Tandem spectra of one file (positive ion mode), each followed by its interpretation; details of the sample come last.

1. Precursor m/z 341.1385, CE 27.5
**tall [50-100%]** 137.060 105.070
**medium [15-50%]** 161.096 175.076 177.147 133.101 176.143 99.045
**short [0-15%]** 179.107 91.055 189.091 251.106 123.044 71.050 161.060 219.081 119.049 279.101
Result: The ion is C20H21O5+. Estimated probability 0.90.
Peak assignments: 71.050 = C4H7O+; 91.055 = C7H7+; 99.045 = C5H7O2+; 105.070 = C8H9+; 119.049 = C8H7O+; 123.044 = C7H7O2+; 133.101 = C10H13+; 137.060 = C8H9O2+; 161.060 = C10H9O2+; 161.096 = C11H13O+; 175.076 = C11H11O2+; 179.107 = C11H15O2+; 189.091 = C12H13O2+; 219.081 = C16H11O+; 251.106 = C17H15O2+ loss of C3H6O3

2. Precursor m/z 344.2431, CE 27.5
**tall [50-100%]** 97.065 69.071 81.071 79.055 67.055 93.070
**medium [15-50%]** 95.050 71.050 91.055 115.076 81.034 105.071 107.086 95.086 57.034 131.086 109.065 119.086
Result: Likely formula C18H30O5 ([M+NH4]+, ion C18H34NO5+). Estimated probability 0.98.
Peak assignments: 57.034 = C3H5O+; 67.055 = C5H7+; 69.071 = C5H9+; 71.050 = C4H7O+; 79.055 = C6H7+; 81.034 = C5H5O+; 81.071 = C6H9+; 91.055 = C7H7+; 93.070 = C7H9+; 95.050 = C6H7O+; 95.086 = C7H11+; 97.065 = C6H9O+; 105.071 = C8H9+; 107.086 = C8H11+; 109.065 = C7H9O+; 115.076 = C6H11O2+; 119.086 = C9H11+; 131.086 = C10H11+

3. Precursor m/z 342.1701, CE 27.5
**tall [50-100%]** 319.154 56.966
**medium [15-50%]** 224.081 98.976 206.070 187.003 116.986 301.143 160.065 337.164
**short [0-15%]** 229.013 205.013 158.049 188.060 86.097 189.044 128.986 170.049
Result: No annotation.

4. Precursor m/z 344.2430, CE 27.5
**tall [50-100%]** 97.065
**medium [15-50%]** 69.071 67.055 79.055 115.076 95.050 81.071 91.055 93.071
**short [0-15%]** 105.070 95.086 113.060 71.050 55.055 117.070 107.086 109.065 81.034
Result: Likely formula C18H30O5 ([M+NH4]+, ion C18H34NO5+). Estimated probability 0.98.
Peak assignments: 55.055 = C4H7+; 67.055 = C5H7+; 69.071 = C5H9+; 71.050 = C4H7O+; 79.055 = C6H7+; 81.034 = C5H5O+; 81.071 = C6H9+; 91.055 = C7H7+; 93.071 = C7H9+; 95.050 = C6H7O+; 95.086 = C7H11+; 97.065 = C6H9O+; 105.070 = C8H9+; 107.086 = C8H11+; 109.065 = C7H9O+; 113.060 = C6H9O2+; 115.076 = C6H11O2+; 117.070 = C9H9+

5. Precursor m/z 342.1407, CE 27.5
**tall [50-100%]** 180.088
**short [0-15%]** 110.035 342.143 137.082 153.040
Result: The ion is C13H20N5O6+. Likely class: Purine nucleosides. Estimated probability 0.99.
Peak assignments: 110.035 = C4H4N3O+; 180.088 = C7H10N5O+; 342.143 = C13H20N5O6+ (precursor)

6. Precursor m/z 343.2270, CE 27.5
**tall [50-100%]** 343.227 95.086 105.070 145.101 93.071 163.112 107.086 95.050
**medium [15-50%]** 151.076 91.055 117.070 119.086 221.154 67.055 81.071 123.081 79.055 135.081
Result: The ion is C22H31O3+. Estimated probability 1.00.
Peak assignments: 67.055 = C5H7+; 79.055 = C6H7+; 81.071 = C6H9+; 91.055 = C7H7+; 93.071 = C7H9+; 95.050 = C6H7O+; 95.086 = C7H11+; 105.070 = C8H9+; 107.086 = C8H11+; 117.070 = C9H9+; 119.086 = C9H11+; 123.081 = C8H11O+; 135.081 = C9H11O+; 145.101 = C11H13+; 151.076 = C9H11O2+; 163.112 = C11H15O+; 221.154 = C14H21O2+; 343.227 = C22H31O3+ (precursor)

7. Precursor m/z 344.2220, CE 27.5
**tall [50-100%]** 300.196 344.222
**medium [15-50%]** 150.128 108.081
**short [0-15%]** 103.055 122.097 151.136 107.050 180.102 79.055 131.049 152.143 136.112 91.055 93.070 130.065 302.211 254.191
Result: The ion is C21H30NO3+. Estimated probability 0.97.
Peak assignments: 79.055 = C6H7+; 91.055 = C7H7+; 93.070 = C7H9+; 103.055 = C8H7+; 107.050 = C7H7O+; 108.081 = C7H10N+; 122.097 = C8H12N+; 130.065 = C9H8N+; 131.049 = C9H7O+; 136.112 = C9H14N+; 150.128 = C10H16N+; 152.143 = C10H18N+; 180.102 = C10H14NO2+; 300.196 = C19H26NO2+ loss of C2H4O; 302.211 = C19H28NO2+ loss of C2H2O; 344.222 = C21H30NO3+ (precursor)

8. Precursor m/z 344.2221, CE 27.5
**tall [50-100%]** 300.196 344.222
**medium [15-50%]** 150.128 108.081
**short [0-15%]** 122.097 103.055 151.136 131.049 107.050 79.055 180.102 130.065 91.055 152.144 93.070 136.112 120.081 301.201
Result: The ion is C21H30NO3+. Estimated probability 0.97.
Peak assignments: 79.055 = C6H7+; 91.055 = C7H7+; 93.070 = C7H9+; 103.055 = C8H7+; 107.050 = C7H7O+; 108.081 = C7H10N+; 122.097 = C8H12N+; 130.065 = C9H8N+; 131.049 = C9H7O+; 136.112 = C9H14N+; 150.128 = C10H16N+; 152.144 = C10H18N+; 180.102 = C10H14NO2+; 300.196 = C19H26NO2+ loss of C2H4O; 344.222 = C21H30NO3+ (precursor)

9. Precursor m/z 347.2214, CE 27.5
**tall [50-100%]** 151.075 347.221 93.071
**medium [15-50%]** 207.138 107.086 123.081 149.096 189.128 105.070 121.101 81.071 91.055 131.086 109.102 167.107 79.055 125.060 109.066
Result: The ion is C21H31O4+. Estimated probability 1.00.
Peak assignments: 79.055 = C6H7+; 81.071 = C6H9+; 91.055 = C7H7+; 93.071 = C7H9+; 105.070 = C8H9+; 107.086 = C8H11+; 109.066 = C7H9O+; 109.102 = C8H13+; 121.101 = C9H13+; 123.081 = C8H11O+; 125.060 = C7H9O2+; 131.086 = C10H11+; 149.096 = C10H13O+; 151.075 = C9H11O2+; 167.107 = C10H15O2+; 189.128 = C13H17O+; 207.138 = C13H19O2+; 347.221 = C21H31O4+ (precursor)

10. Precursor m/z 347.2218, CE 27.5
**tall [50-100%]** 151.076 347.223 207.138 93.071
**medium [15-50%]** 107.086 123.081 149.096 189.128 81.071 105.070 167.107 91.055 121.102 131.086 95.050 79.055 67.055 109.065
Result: The ion is C21H31O4+. Estimated probability 1.00.
Peak assignments: 67.055 = C5H7+; 79.055 = C6H7+; 81.071 = C6H9+; 91.055 = C7H7+; 93.071 = C7H9+; 95.050 = C6H7O+; 105.070 = C8H9+; 107.086 = C8H11+; 109.065 = C7H9O+; 121.102 = C9H13+; 123.081 = C8H11O+; 131.086 = C10H11+; 149.096 = C10H13O+; 151.076 = C9H11O2+; 167.107 = C10H15O2+; 189.128 = C13H17O+; 207.138 = C13H19O2+; 347.223 = C21H31O4+ (precursor)

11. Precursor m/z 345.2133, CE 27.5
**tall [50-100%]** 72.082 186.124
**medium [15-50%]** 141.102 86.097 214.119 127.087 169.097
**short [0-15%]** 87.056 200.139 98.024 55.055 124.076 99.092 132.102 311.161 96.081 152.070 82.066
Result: Likely formula C15H28N4O5 ([M+H]+, ion C15H29N4O5+). Estimated probability 1.00.
Peak assignments: 55.055 = C4H7+; 72.082 = C4H10N+; 82.066 = C5H8N+; 86.097 = C5H12N+; 87.056 = C3H7N2O+; 96.081 = C6H10N+; 98.024 = C4H4NO2+; 99.092 = C5H11N2+; 124.076 = C7H10NO+; 127.087 = C6H11N2O+; 132.102 = C6H14NO2+; 141.102 = C7H13N2O+; 152.070 = C8H10NO2+; 169.097 = C8H13N2O2+; 186.124 = C8H16N3O2+; 200.139 = C9H18N3O2+; 214.119 = C9H16N3O3+
Chance of each structure for C15H28N4O5 [M+H]+: Asn-Val-Ile, CCC(C)C(NC(=O)C(NC(=O)C(N)CC(N)=O)C(C)C)C(=O)O (0.11); Asn-Val-Leu, CC(C)CC(NC(=O)C(NC(=O)C(N)CC(N)=O)C(C)C)C(=O)O (0.05); not listed (0.84)

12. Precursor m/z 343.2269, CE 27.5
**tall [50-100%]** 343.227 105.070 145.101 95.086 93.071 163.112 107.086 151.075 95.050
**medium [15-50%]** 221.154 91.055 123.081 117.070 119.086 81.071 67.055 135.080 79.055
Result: The ion is C22H31O3+. Estimated probability 1.00.
Peak assignments: 67.055 = C5H7+; 79.055 = C6H7+; 81.071 = C6H9+; 91.055 = C7H7+; 93.071 = C7H9+; 95.050 = C6H7O+; 95.086 = C7H11+; 105.070 = C8H9+; 107.086 = C8H11+; 117.070 = C9H9+; 119.086 = C9H11+; 123.081 = C8H11O+; 135.080 = C9H11O+; 145.101 = C11H13+; 151.075 = C9H11O2+; 163.112 = C11H15O+; 221.154 = C14H21O2+; 343.227 = C22H31O3+ (precursor)

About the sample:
Source given for the study: Raphanus sativus
MS platform: Q Exactive
Dataset: Reference metabolome of Raphanus sativus, several tissues, redundant spectra removed
